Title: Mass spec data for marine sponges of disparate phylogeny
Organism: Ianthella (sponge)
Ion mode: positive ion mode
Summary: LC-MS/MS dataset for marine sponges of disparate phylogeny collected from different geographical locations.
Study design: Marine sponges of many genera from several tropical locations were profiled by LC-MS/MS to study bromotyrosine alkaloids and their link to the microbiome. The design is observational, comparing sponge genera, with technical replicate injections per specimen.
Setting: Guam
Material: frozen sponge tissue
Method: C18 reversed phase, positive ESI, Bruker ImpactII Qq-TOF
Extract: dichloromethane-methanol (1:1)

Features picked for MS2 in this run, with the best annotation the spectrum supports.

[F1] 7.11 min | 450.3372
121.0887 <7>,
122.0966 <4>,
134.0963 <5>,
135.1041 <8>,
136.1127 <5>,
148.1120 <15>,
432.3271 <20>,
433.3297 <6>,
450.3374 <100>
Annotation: Ion formula probably C30H44NO2+.
Fragment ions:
- m/z 121.0887 C8H11N+•
- m/z 122.0966 C8H12N+
- m/z 134.0963 C9H12N+
- m/z 135.1041 C9H13N+•
- m/z 136.1127 C9H14N+
- m/z 148.1120 C10H14N+
- m/z 432.3271 C30H42NO+ loss of H2O
- m/z 450.3374 precursor

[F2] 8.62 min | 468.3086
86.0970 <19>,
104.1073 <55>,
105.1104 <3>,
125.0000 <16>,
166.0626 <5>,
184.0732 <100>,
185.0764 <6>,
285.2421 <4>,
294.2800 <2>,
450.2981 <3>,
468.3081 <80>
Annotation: Level 3: LPC 14:0 | C22H46NO7P | [M+H]+.
Fragment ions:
- m/z 86.0970 C5H12N+
- m/z 104.1073 C5H14NO+
- m/z 125.0000 C2H6O4P+
- m/z 166.0626 C5H13NO3P+
- m/z 184.0732 C5H15NO4P+
- m/z 468.3081 precursor

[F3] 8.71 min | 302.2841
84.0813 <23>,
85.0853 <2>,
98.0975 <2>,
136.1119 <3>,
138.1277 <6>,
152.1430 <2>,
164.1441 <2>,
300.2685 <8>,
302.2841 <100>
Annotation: Ion formula C21H36N+; adduct and structure open.
Fragment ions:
- m/z 84.0813 C5H10N+
- m/z 98.0975 C6H12N+
- m/z 136.1119 C9H14N+
- m/z 138.1277 C9H16N+
- m/z 152.1430 C10H18N+
- m/z 164.1441 C11H18N+
- m/z 302.2841 precursor

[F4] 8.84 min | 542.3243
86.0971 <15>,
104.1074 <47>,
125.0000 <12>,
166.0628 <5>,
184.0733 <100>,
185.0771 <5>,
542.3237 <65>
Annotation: Fragments are those of a lysophosphatidylcholine. Mass fits LPC 20:5, C28H48NO7P, as [M+H]+.
Fragment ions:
- m/z 86.0971 C5H12N+
- m/z 104.1074 C5H14NO+
- m/z 125.0000 C2H6O4P+
- m/z 166.0628 C5H13NO3P+
- m/z 184.0733 C5H15NO4P+
- m/z 542.3237 precursor

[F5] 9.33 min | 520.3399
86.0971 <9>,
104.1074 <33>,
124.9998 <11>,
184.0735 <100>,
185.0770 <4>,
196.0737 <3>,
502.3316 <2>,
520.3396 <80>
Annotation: Fragments are those of a lysophosphatidylcholine. Mass fits LPC 18:2, C26H50NO7P, as [M+H]+.
Fragment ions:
- m/z 86.0971 C5H12N+
- m/z 104.1074 C5H14NO+
- m/z 124.9998 C2H6O4P+
- m/z 184.0735 C5H15NO4P+
- m/z 520.3396 precursor

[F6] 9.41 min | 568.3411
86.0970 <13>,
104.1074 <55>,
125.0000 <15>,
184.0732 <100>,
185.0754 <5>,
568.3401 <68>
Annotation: [M+H]+ of LPC 22:6, C30H50NO7P (rule-based lipid annotation).
Fragment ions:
- m/z 86.0970 C5H12N+
- m/z 104.1074 C5H14NO+
- m/z 125.0000 C2H6O4P+
- m/z 184.0732 C5H15NO4P+
- m/z 568.3401 precursor

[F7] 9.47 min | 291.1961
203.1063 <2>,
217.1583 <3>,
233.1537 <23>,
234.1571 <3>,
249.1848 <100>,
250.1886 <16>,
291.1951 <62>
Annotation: Ion formula C18H27O3+; adduct and structure open.
Chance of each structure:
- COC(=O)CC(O)c1cc(C(C)(C)C)c(O)c(C(C)(C)C)c1 as [M+H-H2O]+, p=8%
- 1-(3,5-ditert-butyl-4-hydroxyphenyl)butane-1,3-dione, CC(=O)CC(=O)c1cc(C(C)(C)C)c(O)c(C(C)(C)C)c1 as [M+H]+, p=5%
- something else, p=87%
Fragment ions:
- m/z 233.1537 C15H21O2+ loss of C3H6O
- m/z 249.1848 C16H25O2+ loss of C2H2O
- m/z 291.1951 precursor

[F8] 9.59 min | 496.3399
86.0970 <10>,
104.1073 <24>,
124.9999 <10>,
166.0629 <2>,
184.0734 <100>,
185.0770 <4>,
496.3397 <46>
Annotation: Level 3: LPC 16:0 | C24H50NO7P | [M+H]+.
Fragment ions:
- m/z 86.0970 C5H12N+
- m/z 104.1073 C5H14NO+
- m/z 124.9999 C2H6O4P+
- m/z 184.0734 C5H15NO4P+
- m/z 496.3397 precursor

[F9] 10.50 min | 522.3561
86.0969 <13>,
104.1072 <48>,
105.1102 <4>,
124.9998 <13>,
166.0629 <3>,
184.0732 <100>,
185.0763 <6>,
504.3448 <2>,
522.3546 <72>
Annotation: Fragments are those of a lysophosphatidylcholine. Mass fits LPC 18:1, C26H52NO7P, as [M+H]+.
Fragment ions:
- m/z 86.0969 C5H12N+
- m/z 104.1072 C5H14NO+
- m/z 124.9998 C2H6O4P+
- m/z 184.0732 C5H15NO4P+
- m/z 522.3546 precursor

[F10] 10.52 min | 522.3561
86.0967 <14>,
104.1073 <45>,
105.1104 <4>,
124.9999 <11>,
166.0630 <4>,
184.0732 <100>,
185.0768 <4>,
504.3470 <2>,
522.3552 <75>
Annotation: LPC 18:1, C26H52NO7P, [M+H]+; lysophosphatidylcholine by its class-specific fragments.
Fragment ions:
- m/z 86.0967 C5H12N+
- m/z 104.1073 C5H14NO+
- m/z 124.9999 C2H6O4P+
- m/z 184.0732 C5H15NO4P+
- m/z 522.3552 precursor

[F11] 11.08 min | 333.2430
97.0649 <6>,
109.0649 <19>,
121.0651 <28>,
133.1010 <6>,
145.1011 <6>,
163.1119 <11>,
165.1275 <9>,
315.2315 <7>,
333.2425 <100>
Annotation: Ion formula C21H33O3+; adduct and structure open.
Chance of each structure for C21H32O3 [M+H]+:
- CC(O)C1(O)CCC2C3CCC4=CC(=O)CCC4(C)C3CCC21C, p=28%
- CCC1(O)CCC2C3CCC4=CC(=O)CCC4(C)C3C(O)CC21C, p=6%
- CC(O)C1CCC2C3CCC4=CC(=O)CCC4(C)C3C(O)CC12C, p=6%
- CC1(O)CC2(C)C(CCC2(C)O)C2CCC3=CC(=O)CCC3(C)C21, p=6%
- CC1CC2C(C(O)CC3(C)C2CCC3(C)O)C2(C)CCC(=O)C=C12, p=4%
- something else, p=50%
Fragment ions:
- m/z 97.0649 C6H9O+
- m/z 109.0649 C7H9O+
- m/z 121.0651 C8H9O+
- m/z 133.1010 C10H13+
- m/z 145.1011 C11H13+
- m/z 163.1119 C11H15O+
- m/z 165.1275 C11H17O+
- m/z 315.2315 C21H31O2+ loss of H2O
- m/z 333.2425 precursor

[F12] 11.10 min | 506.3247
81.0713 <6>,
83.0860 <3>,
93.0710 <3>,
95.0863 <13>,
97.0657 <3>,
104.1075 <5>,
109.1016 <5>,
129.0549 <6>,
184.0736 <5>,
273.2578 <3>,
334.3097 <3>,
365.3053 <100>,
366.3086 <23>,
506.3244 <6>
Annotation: Ion formula C25H49NO7P+; adduct and structure open. Likely class: Glycerophospholipids.
Fragment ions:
- m/z 95.0863 C7H11+
- m/z 104.1075 C5H14NO+
- m/z 109.1016 C8H13+
- m/z 129.0549 C6H9O3+
- m/z 184.0736 C5H15NO4P+
- m/z 365.3053 C23H41O3+
- m/z 506.3244 precursor

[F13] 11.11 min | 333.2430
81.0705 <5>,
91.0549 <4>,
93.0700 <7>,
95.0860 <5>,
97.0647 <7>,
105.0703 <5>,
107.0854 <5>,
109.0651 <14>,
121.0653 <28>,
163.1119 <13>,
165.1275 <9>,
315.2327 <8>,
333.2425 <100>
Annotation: Ion formula C21H33O3+; adduct and structure open.
Fragment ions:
- m/z 81.0705 C6H9+
- m/z 91.0549 C7H7+
- m/z 93.0700 C7H9+
- m/z 95.0860 C7H11+
- m/z 97.0647 C6H9O+
- m/z 105.0703 C8H9+
- m/z 107.0854 C8H11+
- m/z 109.0651 C7H9O+
- m/z 121.0653 C8H9O+
- m/z 163.1119 C11H15O+
- m/z 165.1275 C11H17O+
- m/z 315.2327 C21H31O2+ loss of H2O
- m/z 333.2425 precursor

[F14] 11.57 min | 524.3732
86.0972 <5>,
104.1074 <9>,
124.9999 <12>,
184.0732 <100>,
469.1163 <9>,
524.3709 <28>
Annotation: LPC 18:0, C26H54NO7P, [M+H]+; lysophosphatidylcholine by its class-specific fragments.
Fragment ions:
- m/z 86.0972 C5H12N+
- m/z 104.1074 C5H14NO+
- m/z 124.9999 C2H6O4P+
- m/z 184.0732 C5H15NO4P+
- m/z 524.3709 precursor

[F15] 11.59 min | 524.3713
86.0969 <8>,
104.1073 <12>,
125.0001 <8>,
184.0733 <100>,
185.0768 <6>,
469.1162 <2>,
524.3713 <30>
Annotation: [M+H]+ of LPC 18:0, C26H54NO7P (rule-based lipid annotation).
Fragment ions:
- m/z 86.0969 C5H12N+
- m/z 104.1073 C5H14NO+
- m/z 125.0001 C2H6O4P+
- m/z 184.0733 C5H15NO4P+
- m/z 524.3713 precursor

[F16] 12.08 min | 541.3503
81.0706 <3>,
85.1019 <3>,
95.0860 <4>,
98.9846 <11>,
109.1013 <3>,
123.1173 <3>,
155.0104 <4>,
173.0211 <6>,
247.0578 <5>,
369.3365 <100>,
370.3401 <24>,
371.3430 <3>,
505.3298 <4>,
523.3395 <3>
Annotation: Ion formula C26H54O9P+; adduct and structure open. Likely class: Glycerophospholipids.
Fragment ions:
- m/z 95.0860 C7H11+
- m/z 98.9846 H4O4P+
- m/z 155.0104 C3H8O5P+
- m/z 173.0211 C3H10O6P+
- m/z 247.0578 C6H16O8P+
- m/z 369.3365 C23H45O3+

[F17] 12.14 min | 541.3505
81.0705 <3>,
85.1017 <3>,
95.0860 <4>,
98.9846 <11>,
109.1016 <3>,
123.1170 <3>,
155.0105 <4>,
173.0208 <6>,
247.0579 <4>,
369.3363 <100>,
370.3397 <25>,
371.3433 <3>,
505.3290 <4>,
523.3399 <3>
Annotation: Ion formula C26H54O9P+; adduct and structure open. Likely class: Glycerophospholipids.
Fragment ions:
- m/z 98.9846 H4O4P+
- m/z 173.0208 C3H10O6P+
- m/z 247.0579 C6H16O8P+
- m/z 369.3363 C23H45O3+
- m/z 505.3290 C26H50O7P+ loss of 2 H2O

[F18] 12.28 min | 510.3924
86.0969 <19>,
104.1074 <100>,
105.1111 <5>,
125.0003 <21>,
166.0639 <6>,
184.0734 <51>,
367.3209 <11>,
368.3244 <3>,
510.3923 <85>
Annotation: [M+H]+ of LPC O-18:0, C26H56NO6P; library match, given at the level the spectrum supports. (ether lysophosphatidylcholine).
Fragment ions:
- m/z 86.0969 C5H12N+
- m/z 104.1074 C5H14NO+
- m/z 125.0003 C2H6O4P+
- m/z 166.0639 C5H13NO3P+
- m/z 184.0734 C5H15NO4P+
- m/z 510.3923 precursor

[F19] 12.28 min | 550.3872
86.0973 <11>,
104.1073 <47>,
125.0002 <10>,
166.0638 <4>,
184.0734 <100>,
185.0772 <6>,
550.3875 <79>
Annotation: Fragments are those of a lysophosphatidylcholine. Mass fits LPC 20:1, C28H56NO7P, as [M+H]+.
Fragment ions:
- m/z 86.0973 C5H12N+
- m/z 104.1073 C5H14NO+
- m/z 125.0002 C2H6O4P+
- m/z 166.0638 C5H13NO3P+
- m/z 184.0734 C5H15NO4P+
- m/z 550.3875 precursor

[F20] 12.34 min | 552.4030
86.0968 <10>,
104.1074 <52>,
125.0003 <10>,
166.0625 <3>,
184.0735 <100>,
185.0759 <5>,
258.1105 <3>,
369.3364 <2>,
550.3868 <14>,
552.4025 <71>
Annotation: LPC 20:0, C28H58NO7P, [M+H]+; lysophosphatidylcholine by its class-specific fragments.
Fragment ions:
- m/z 86.0968 C5H12N+
- m/z 104.1074 C5H14NO+
- m/z 125.0003 C2H6O4P+
- m/z 184.0735 C5H15NO4P+
- m/z 552.4025 precursor
